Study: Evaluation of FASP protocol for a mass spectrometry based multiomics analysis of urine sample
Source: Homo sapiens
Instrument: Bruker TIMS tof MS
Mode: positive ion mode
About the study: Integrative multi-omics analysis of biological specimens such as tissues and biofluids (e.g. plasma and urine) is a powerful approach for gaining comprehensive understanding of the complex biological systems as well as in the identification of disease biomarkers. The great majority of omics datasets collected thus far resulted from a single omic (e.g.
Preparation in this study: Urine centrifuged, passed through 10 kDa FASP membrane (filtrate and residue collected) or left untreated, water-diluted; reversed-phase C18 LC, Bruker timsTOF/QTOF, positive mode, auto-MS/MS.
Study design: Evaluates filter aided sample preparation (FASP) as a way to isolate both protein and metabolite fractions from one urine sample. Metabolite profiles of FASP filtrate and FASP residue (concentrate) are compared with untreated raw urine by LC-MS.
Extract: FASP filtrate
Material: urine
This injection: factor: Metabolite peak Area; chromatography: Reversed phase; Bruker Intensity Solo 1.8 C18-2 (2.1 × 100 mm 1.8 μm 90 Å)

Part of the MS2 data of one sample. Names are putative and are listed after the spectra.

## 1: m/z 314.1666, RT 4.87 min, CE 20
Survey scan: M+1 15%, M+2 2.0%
strong (>30%): 182.126 [C9H16N3O+ loss of C5H8O4]
medium (5-30%): 95.059 [C5H7N2+] 112.085 [C5H10N3+] 164.116 [C9H14N3+ loss of C5H10O5] 183.130 314.168 [precursor]
weak (<5%): 113.089 138.090
## 2: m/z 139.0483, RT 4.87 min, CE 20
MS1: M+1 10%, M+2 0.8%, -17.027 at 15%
strong (>30%): 40.017 [C2H2N+ loss of C4H5NO2] 42.032 [C2H4N+ loss of C4H3NO2] 53.002 [C3HO+ loss of C3H6N2O] 54.033 [C3H4N+ loss of C3H3NO2] 54.041 56.049 [C3H6N+ loss of C3HNO2] 66.033 [C4H4N+ loss of C2H3NO2] 67.018 [C4H3O+ loss of C2H4N2O] 70.027 [C3H4NO+ loss of C3H3NO] 70.039 94.024 122.023 [C6H4NO2+ loss of NH3]
medium (5-30%): 44.013 [CH2NO+ loss of C5H5NO] 52.017 [C3H2N+ loss of C3H5NO2] 55.062 65.036 69.042 112.919
## 3: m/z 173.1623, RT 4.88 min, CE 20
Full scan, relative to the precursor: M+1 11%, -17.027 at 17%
strong (>30%): 41.038 [C3H5+ loss of C6H16N2O] 43.054 [C3H7+ loss of C6H14N2O] 58.065 [C3H8N+ loss of C6H13NO] 59.072 60.080 [C3H10N+ loss of C6H11NO] 86.095 [C5H12N+ loss of C4H9NO]
medium (5-30%): 40.025 42.035 [C2H4N+ loss of C7H17NO] 43.028 44.049 [C2H6N+ loss of C7H15NO] 53.996 54.033 [C3H4N+ loss of C6H17NO] 69.069 [C5H9+ loss of C4H12N2O] 71.048 [C4H7O+ loss of C5H14N2] 84.082 [C5H10N+ loss of C4H11NO] 87.100 113.057
weak (<5%): 55.053 [C4H7+ loss of C5H14N2O]

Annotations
1 (314.1666): C14H24N3O5+; most likely C14H23N3O5 as [M+H]+. No structure assigned.
2 (139.0483): Ion formula C6H7N2O2+; adduct and structure open.
Candidates for C6H6N2O2 [M+H]+, with the chance of each: 6-aminonicotinic acid, Nc1ccc(C(=O)O)cn1 (0.32) | 2,5-dimethylidene-1,3-diazinane-4,6-dione, C=c1[nH]c(=O)c(=C)c(=O)[nH]1 (0.04) | something else (0.64)
3 (173.1623): Ion formula C9H21N2O+; adduct and structure open.
